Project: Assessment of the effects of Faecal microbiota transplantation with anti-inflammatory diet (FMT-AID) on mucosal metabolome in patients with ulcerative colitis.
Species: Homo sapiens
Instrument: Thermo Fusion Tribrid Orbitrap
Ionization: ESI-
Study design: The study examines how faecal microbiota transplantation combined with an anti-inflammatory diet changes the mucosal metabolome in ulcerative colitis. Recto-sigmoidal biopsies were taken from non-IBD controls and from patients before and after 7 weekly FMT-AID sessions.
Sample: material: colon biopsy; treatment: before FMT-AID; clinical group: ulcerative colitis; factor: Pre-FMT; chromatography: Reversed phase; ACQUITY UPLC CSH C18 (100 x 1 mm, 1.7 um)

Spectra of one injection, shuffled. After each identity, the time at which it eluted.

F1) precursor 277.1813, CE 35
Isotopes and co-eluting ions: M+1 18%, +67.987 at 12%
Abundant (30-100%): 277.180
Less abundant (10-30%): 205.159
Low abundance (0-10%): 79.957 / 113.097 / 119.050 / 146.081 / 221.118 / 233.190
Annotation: The ion is C17H25O3-. Confidence 1.00. RT 601 s.
Fragment ions: 113.097 C7H13O- (loss of C10H12O2); 119.050 C8H7O- (loss of C9H18O2); 205.159 C14H21O- (loss of C3H4O2); 221.118 C13H17O3- (loss of C4H8); 233.190 C16H25O- (loss of CO2); 277.180 C17H25O3- precursor

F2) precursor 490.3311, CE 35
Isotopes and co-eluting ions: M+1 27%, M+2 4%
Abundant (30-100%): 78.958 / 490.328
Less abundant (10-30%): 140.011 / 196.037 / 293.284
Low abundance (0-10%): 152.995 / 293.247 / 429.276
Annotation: The ion is C25H49NO6P-. Class: Glycerophospholipids. Confidence 0.99. RT 660 s.
Fragment ions: 78.958 O3P-; 140.011 C2H7NO4P-; 152.995 C3H6O5P-; 196.037 C5H11NO5P-; 293.247 C19H33O2- (loss of C6H16NO4P); 293.284 C20H37O- (loss of C5H12NO5P); 429.276 C23H42O5P- (loss of C2H7NO); 490.328 C25H49NO6P- precursor

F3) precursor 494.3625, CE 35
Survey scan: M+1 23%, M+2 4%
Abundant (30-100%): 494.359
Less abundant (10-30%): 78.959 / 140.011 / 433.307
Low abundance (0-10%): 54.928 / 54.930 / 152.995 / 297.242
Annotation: Ion C25H53NO6P-, likely [M-H]- of C25H54NO6P; structure open. Confidence 0.97. RT 667 s.
Fragment ions: 78.959 O3P-; 140.011 C2H7NO4P-; 152.995 C3H6O5P-; 297.242 C18H33O3- (loss of C7H20NO3P); 433.307 C23H46O5P- (loss of C2H7NO); 494.359 C25H53NO6P- precursor

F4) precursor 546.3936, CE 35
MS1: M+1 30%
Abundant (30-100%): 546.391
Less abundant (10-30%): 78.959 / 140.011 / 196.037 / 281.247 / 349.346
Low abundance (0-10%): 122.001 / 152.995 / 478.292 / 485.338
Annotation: The ion is C29H57NO6P-. Class: Glycerophospholipids. Confidence 0.99. RT 637 s.
Fragment ions: 78.959 O3P-; 122.001 C2H5NO3P-; 140.011 C2H7NO4P-; 152.995 C3H6O5P-; 196.037 C5H11NO5P-; 281.247 C18H33O2-; 349.346 C24H45O- (loss of C5H12NO5P); 485.338 C27H50O5P- (loss of C2H7NO); 546.391 C29H57NO6P- precursor

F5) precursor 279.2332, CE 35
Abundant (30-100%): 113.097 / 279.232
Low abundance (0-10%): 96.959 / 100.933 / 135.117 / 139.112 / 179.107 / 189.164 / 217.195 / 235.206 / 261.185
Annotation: The ion is C18H31O2-. May be an in-source fragment. Confidence 1.00. RT 609 s.
Fragment ions: 113.097 C7H13O- (loss of C11H18O); 135.117 C10H15- (loss of C8H16O2); 139.112 C9H15O- (loss of C9H16O); 179.107 C11H15O2- (loss of C7H16); 189.164 C14H21- (loss of C4H10O2); 217.195 C16H25- (loss of C2H6O2); 235.206 C16H27O- (loss of C2H4O); 279.232 C18H31O2- precursor

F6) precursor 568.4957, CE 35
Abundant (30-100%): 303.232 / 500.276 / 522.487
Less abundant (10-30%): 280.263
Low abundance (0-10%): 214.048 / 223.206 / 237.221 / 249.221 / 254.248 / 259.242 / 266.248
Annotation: Ion C34H66NO5-, likely [M+HCOO]- of C33H65NO3; structure open. Class: Sphingolipids. Confidence 0.99. RT 649 s.
Fragment ions: 223.206 C15H27O-; 237.221 C16H29O-; 249.221 C17H29O-; 254.248 C16H32NO-; 259.242 C19H31-; 266.248 C17H32NO-; 280.263 C18H34NO-; 303.232 C20H31O2-; 522.487 C33H64NO3- (loss of CH2O2)

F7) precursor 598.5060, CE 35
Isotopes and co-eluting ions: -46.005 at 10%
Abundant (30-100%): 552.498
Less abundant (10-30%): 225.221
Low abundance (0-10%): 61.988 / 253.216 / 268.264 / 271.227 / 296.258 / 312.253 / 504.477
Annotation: The ion is C35H68NO6-. Class: Sphingolipids. Confidence 1.00. RT 661 s.
Fragment ions: 225.221 C15H29O-; 253.216 C16H29O2-; 268.264 C17H34NO-; 271.227 C16H31O3-; 296.258 C18H34NO2-; 312.253 C18H34NO3-; 504.477 C33H62NO2- (loss of C2H6O4); 552.498 C34H66NO4- (loss of CH2O2)

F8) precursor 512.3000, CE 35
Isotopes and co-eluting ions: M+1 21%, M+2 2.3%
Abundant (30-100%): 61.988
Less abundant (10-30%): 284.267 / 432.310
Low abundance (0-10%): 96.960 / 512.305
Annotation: The ion is C23H47NO9P-. This ion alone may not settle the call. Confidence 0.98. RT 663 s.

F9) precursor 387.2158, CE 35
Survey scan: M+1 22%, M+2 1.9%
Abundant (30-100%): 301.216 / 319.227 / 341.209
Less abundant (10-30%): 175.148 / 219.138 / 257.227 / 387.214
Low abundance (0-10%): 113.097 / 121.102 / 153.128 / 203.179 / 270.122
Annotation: The ion is C21H32NaO5-. This ion alone may not settle the call. Confidence 0.98. RT 628 s.
Fragment ions: 113.097 C7H13O-; 121.102 C9H13-; 153.128 C10H17O-; 175.148 C13H19-; 203.179 C15H23- (loss of C6H9NaO5); 219.138 C14H19O2- (loss of C7H13NaO3); 257.227 C19H29- (loss of C2H3NaO5); 301.216 C20H29O2- (loss of CH3NaO3); 319.227 C20H31O3- (loss of CHNaO2); 341.209 C20H30NaO3- (loss of CH2O2); 387.214 C21H32NaO5- precursor

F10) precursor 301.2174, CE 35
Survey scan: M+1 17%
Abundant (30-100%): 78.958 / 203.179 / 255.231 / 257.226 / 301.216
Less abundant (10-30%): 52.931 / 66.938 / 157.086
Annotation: The ion is C20H29O2-. Class: Fatty Acyls. May be an in-source fragment. Confidence 0.99. RT 630 s.
Fragment ions: 203.179 C15H23- (loss of C5H6O2); 257.226 C19H29- (loss of CO2); 301.216 C20H29O2- precursor

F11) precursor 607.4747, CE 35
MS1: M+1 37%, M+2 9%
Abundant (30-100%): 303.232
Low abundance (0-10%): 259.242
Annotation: The ion is C40H63O4-. Confidence 1.00. RT 597 s.
Fragment ions: 259.242 C19H31-; 303.232 C20H31O2-

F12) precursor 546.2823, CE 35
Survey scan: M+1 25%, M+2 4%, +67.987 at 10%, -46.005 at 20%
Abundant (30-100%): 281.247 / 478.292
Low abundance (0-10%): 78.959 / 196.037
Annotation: The ion is C24H46NNaO9P-. Class: Glycerophospholipids. This ion alone may not settle the call. Confidence 0.98. RT 678 s.
Fragment ions: 78.959 O3P-; 281.247 C18H33O2-; 478.292 C23H45NO7P- (loss of CHNaO2)

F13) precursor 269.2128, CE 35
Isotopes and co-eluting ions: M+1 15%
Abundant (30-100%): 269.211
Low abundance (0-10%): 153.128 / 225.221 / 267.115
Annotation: The ion is C16H29O3-. May be an in-source fragment. Confidence 0.96. RT 619 s.
Fragment ions: 153.128 C10H17O- (loss of C6H12O2); 225.221 C15H29O- (loss of CO2); 269.211 C16H29O3- precursor

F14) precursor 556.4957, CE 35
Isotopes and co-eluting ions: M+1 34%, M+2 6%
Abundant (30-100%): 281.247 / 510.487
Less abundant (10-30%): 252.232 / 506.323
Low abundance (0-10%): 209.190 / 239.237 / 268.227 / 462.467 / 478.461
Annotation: The ion is C33H66NO5-. Class: Sphingolipids. Confidence 1.00. RT 671 s.
Fragment ions: 209.190 C14H25O-; 239.237 C16H31O-; 252.232 C16H30NO-; 268.227 C16H30NO2-; 281.247 C18H33O2-; 462.467 C31H60NO- (loss of C2H6O4); 478.461 C31H60NO2- (loss of C2H6O3); 510.487 C32H64NO3- (loss of CH2O2)

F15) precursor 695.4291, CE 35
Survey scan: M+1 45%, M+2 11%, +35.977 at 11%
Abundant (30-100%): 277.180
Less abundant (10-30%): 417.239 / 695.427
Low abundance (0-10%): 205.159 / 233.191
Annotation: The ion is C40H59N2O8-. Class: Carboxylic acids and derivatives. Confidence 1.00. RT 670 s.
Fragment ions: 205.159 C14H21O-; 233.191 C16H25O-; 277.180 C17H25O3-; 695.427 C40H59N2O8- precursor

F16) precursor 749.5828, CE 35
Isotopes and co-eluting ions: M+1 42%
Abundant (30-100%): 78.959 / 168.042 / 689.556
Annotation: SM 34:0;O2, C39H81N2O6P, [M+HCOO]-; sphingomyelin by its class-specific fragments. RT 627 s.
Fragment ions: 78.959 O3P-; 168.042 C4H11NO4P-; 689.556 C38H78N2O6P- (loss of C2H4O2)

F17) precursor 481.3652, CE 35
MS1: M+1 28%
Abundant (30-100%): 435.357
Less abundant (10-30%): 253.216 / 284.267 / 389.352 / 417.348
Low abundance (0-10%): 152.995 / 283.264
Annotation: Best ion formula, uncertain: C27H49N2O5-. Confidence 0.51. RT 624 s.
Fragment ions: 253.216 C16H29O2-; 283.264 C18H35O2- (loss of C9H14N2O3); 389.352 C25H45N2O- (loss of C2H4O4); 417.348 C26H45N2O2- (loss of CH2O2 + H2O); 435.357 C26H47N2O3- (loss of CH2O2)

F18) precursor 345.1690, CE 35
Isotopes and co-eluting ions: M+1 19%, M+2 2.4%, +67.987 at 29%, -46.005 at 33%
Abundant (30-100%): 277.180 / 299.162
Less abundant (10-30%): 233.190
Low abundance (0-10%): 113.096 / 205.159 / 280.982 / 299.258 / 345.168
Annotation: The ion is C18H26NaO5-. This ion alone may not settle the call. Confidence 0.91. RT 604 s.
Fragment ions: 113.096 C7H13O-; 205.159 C14H21O- (loss of C4H5NaO4); 233.190 C16H25O- (loss of C2HNaO4); 277.180 C17H25O3- (loss of CHNaO2); 299.162 C17H24NaO3- (loss of CH2O2); 345.168 C18H26NaO5- precursor

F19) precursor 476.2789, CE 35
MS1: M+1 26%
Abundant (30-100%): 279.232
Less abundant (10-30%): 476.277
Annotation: Ion C23H43NO7P-, likely [M-H]- of C23H44NO7P; structure open. Class: Glycerophospholipids. Confidence 1.00. RT 644 s.
Fragment ions: 279.232 C18H31O2- (loss of C5H12NO5P); 476.277 C23H43NO7P- precursor
